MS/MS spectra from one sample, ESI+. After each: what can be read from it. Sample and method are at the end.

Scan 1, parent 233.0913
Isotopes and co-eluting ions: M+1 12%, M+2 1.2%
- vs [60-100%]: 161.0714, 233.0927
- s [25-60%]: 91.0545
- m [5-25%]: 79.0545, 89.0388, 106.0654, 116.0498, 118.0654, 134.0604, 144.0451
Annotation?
Assigned ions: 161.0714 C9H9N2O+, 118.0654 C8H8N+, 91.0545 C7H7+. Likely formula C12H12N2O3 ([M+H]+, ion C12H13N2O3+). Likely class: Diazanaphthalenes. RT = 1.4 min CE 53.
Possible structures for C12H12N2O3 [M+H]+ (probability): 3-(8-methyl-4-oxoquinazolin-3-yl)propanoic acid, Cc1cccc2c(=O)n(CCC(=O)O)cnc12 (44%); 3-(6-methyl-4-oxoquinazolin-3-yl)propanoic acid, Cc1ccc2ncn(CCC(=O)O)c(=O)c2c1 (6%); 3-(5-methyl-4-oxoquinazolin-3-yl)propanoic acid, Cc1cccc2ncn(CCC(=O)O)c(=O)c12 (4%); not listed (46%)

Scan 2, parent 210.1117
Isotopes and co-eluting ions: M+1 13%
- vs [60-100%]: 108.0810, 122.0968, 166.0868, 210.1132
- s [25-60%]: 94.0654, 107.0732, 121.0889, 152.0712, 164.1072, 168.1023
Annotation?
Likely formula C11H15NO3 ([M+H]+, ion C11H16NO3+). Likely class: Carboxylic acids and derivatives. RT = 1.4 min CE 53.

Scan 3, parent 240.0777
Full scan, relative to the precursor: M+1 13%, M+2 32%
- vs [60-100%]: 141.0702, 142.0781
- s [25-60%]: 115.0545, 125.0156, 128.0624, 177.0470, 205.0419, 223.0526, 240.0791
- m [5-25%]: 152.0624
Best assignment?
Main product ions: 141.0702 C11H9+, 115.0545 C9H7+. Composition C12H15ClNO2+; not identified further. Likely class: Benzene and substituted derivatives. RT = 1.4 min CE 53.

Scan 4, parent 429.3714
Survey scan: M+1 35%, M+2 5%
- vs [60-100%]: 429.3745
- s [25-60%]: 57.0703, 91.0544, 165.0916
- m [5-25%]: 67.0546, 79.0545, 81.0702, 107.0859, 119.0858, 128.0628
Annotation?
Assigned ions: 165.0916 C10H13O2+, 91.0544 C7H7+, 57.0703 C4H9+. Composition C29H49O2+; not identified further. RT = 1.5 min CE 53.
Possible structures for C29H48O2 [M+H]+ (probability): Cc1c(C)c2c(c(C)c1O)C=CC(C)(CCCC(C)CCCC(C)CCCC(C)C)O2 (36%); CC(=CCC1=C(C)C(=O)C(C)=C(C)C1=O)CCCC(C)CCCC(C)CCCC(C)C (10%); not listed (54%)

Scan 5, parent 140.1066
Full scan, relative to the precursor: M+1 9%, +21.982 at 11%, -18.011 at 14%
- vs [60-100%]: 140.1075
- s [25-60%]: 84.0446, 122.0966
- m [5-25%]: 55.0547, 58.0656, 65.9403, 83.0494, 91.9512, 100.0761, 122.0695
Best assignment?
Fragments: 122.0966 C8H12N+, 100.0761 C5H10NO+, 84.0446 C4H6NO+, 83.0494 C5H7O+. Composition C8H14NO+; not identified further. RT = 1.5 min CE 53.

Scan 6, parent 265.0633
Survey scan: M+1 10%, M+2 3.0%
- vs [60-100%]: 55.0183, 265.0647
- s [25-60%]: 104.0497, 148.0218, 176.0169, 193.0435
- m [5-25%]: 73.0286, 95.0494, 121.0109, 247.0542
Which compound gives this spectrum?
Main product ions: 176.0169 C9H6NOS+, 55.0183 C3H3O+. Likely formula C12H12N2O3S ([M+H]+, ion C12H13N2O3S+). RT = 1.5 min CE 53.

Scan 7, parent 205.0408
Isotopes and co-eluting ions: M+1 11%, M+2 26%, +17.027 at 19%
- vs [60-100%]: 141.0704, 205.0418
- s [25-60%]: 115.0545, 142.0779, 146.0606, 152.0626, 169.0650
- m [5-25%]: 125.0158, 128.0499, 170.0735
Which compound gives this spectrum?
Composition C12H10ClO+; not identified further. RT = 1.5 min CE 53.

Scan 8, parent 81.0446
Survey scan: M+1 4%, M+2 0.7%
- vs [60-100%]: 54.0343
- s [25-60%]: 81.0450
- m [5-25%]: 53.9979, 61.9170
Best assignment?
Likely formula C4H4N2 ([M+H]+, ion C4H5N2+). RT = 1.6 min CE 53.
Possible structures for C4H4N2 [M+H]+ (probability): Pyrimidine, c1cncnc1 (30%); Pyrazine, c1cnccn1 (28%); Pyridazine, c1ccnnc1 (9%); not listed (33%)

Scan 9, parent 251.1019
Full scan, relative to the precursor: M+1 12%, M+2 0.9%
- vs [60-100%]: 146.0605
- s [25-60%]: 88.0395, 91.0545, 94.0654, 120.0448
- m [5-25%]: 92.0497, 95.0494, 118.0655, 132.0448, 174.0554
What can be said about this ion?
Fragments: 146.0605 C9H8NO+, 94.0654 C6H8N+, 91.0545 C7H7+. [M+H]+ of C12H14N2O4; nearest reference CC(=O)NC(CC(=O)c1ccccc1N)C(=O)O, or a close isomer. RT = 1.6 min CE 53.

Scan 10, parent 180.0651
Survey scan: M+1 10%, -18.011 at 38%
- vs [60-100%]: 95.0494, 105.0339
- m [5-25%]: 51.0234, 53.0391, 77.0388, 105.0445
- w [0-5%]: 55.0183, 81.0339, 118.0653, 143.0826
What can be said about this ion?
The precursor loses C2H5NO2 (glycine) to 105.0339. Diagnostic: 105.0339 benzoyl, 77.0388 phenyl. [M+H]+ of Hippuric acid (C9H9NO3); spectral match. OC(=O)CNC(=O)c1ccccc1. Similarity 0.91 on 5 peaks. RT = 1.6 min CE 53.

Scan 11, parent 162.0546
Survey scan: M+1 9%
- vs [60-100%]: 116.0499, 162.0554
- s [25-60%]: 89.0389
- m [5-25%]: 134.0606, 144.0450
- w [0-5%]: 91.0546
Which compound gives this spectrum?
Main product ions: 144.0450 C9H6NO+, 134.0606 C8H8NO+, 116.0499 C8H6N+, 91.0546 C7H7+, 89.0389 C7H5+. Likely formula C9H7NO2 ([M+H]+, ion C9H8NO2+). RT = 1.6 min CE 53.
Possible structures for C9H7NO2 [M+H]+ (probability): 2,8-Quinolinediol, O=c1ccc2cccc(O)c2[nH]1 (7%); Jineol, Oc1cnc2c(O)cccc2c1 (3%); not listed (90%)

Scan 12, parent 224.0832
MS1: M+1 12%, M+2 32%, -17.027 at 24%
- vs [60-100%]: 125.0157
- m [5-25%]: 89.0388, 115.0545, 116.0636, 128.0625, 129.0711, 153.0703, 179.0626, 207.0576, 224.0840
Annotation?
Assigned ions: 207.0576 C12H12ClO+, 125.0157 C7H6Cl+, 89.0388 C7H5+. Composition C12H15ClNO+; not identified further. Likely class: Benzene and substituted derivatives. RT = 1.6 min CE 53.

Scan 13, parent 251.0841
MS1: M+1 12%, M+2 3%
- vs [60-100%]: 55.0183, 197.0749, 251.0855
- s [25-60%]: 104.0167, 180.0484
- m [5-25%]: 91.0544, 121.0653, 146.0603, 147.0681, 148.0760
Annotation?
Peaks explained: 197.0749 C9H13N2OS+, 104.0167 C3H6NOS+, 55.0183 C3H3O+. Ion formula probably C12H15N2O2S+. RT = 1.6 min CE 53.

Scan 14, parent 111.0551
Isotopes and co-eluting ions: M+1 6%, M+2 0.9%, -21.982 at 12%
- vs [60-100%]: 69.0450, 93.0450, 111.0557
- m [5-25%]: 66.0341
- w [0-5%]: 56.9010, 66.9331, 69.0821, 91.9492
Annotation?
Assigned ions: 93.0450 C5H5N2+, 69.0450 C3H5N2+, 66.0341 C4H4N+. Likely formula C5H6N2O ([M+H]+, ion C5H7N2O+). Likely class: Organooxygen compounds. RT = 1.6 min CE 53.
Possible structures for C5H6N2O [M+H]+ (probability): 1-(1H-imidazol-5-yl)ethanone, CC(=O)c1cnc[nH]1 (16%); 1-(1H-pyrazol-5-yl)ethanone, CC(=O)c1ccn[nH]1 (13%); 1-(2H-imidazol-2-yl)ethanone, CC(=O)C1N=CC=N1 (6%); not listed (65%)

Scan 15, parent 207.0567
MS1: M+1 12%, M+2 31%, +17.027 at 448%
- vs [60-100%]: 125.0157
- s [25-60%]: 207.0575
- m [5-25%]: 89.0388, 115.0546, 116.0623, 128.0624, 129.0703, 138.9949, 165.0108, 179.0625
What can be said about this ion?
Assigned ions: 179.0625 C11H12Cl+, 165.0108 C9H6ClO+, 129.0703 C10H9+, 125.0157 C7H6Cl+, 115.0546 C9H7+, 89.0388 C7H5+. Composition C12H12ClO+; not identified further. RT = 1.7 min CE 53.

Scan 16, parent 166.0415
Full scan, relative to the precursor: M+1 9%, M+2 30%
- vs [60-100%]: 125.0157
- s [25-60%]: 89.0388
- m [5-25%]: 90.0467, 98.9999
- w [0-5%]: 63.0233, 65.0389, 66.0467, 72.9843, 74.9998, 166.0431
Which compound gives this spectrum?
Fragment formulas: 125.0157 C7H6Cl+, 98.9999 C5H4Cl+, 89.0388 C7H5+. Composition C9H9ClN+; not identified further. Possibly formed in the source. RT = 1.7 min CE 53.

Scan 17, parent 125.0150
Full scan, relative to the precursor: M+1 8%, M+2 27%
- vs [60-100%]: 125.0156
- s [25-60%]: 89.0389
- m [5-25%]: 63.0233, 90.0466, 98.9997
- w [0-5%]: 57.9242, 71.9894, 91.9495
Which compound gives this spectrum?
Peaks explained: 98.9997 C5H4Cl+, 89.0389 C7H5+, 63.0233 C5H3+. Composition C7H6Cl+; not identified further. RT = 1.7 min CE 53.

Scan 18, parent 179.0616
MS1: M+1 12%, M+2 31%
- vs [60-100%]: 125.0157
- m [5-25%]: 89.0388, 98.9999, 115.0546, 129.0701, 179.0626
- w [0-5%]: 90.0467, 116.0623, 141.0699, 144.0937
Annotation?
Assigned ions: 125.0157 C7H6Cl+, 115.0546 C9H7+, 98.9999 C5H4Cl+, 89.0388 C7H5+. Composition C11H12Cl+; not identified further. RT = 1.7 min CE 53.

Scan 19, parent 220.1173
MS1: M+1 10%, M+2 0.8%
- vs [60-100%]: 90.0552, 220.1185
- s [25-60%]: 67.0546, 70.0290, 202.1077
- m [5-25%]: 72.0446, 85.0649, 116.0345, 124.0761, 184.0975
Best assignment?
The precursor loses H2O (water) to 202.1077. Putatively pantothenic acid (C9H17NO5, [M+H]+): CC(C)(CO)C(O)C(O)=NCCC(=O)O. Belongs to Organic oxygen compounds / Organooxygen compounds. RT = 1.8 min CE 53.

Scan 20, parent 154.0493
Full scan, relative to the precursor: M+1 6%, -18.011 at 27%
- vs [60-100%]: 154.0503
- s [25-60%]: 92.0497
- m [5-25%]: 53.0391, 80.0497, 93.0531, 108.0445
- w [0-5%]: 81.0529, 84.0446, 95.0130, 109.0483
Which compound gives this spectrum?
Fragments: 92.0497 C6H6N+, 53.0391 C4H5+. Likely formula C7H7NO3 ([M+H]+, ion C7H8NO3+). Likely class: Pyridines and derivatives. RT = 1.8 min CE 53.
Possible structures for C7H7NO3 [M+H]+ (probability): 1-methyl-4-oxopyridine-3-carboxylic acid, Cn1ccc(=O)c(C(=O)O)c1 (24%); 4-Hydroxy-6-methylnicotinic acid, Cc1cc(=O)c(C(=O)O)c[nH]1 (6%); not listed (70%)

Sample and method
Source: Rattus norvegicus
Acquired on: Thermo Q Exactive Orbitrap
Study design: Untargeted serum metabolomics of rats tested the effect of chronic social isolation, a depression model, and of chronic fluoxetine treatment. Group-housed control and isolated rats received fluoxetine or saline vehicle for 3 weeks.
This injection: material: serum; treatment: vehicle (saline); time: 3 weeks treatment; health: chronic social isolation (depression model); chromatography: HILIC; SeQuant ZIC-HILIC (150 x 2.1mm,5um)
Study: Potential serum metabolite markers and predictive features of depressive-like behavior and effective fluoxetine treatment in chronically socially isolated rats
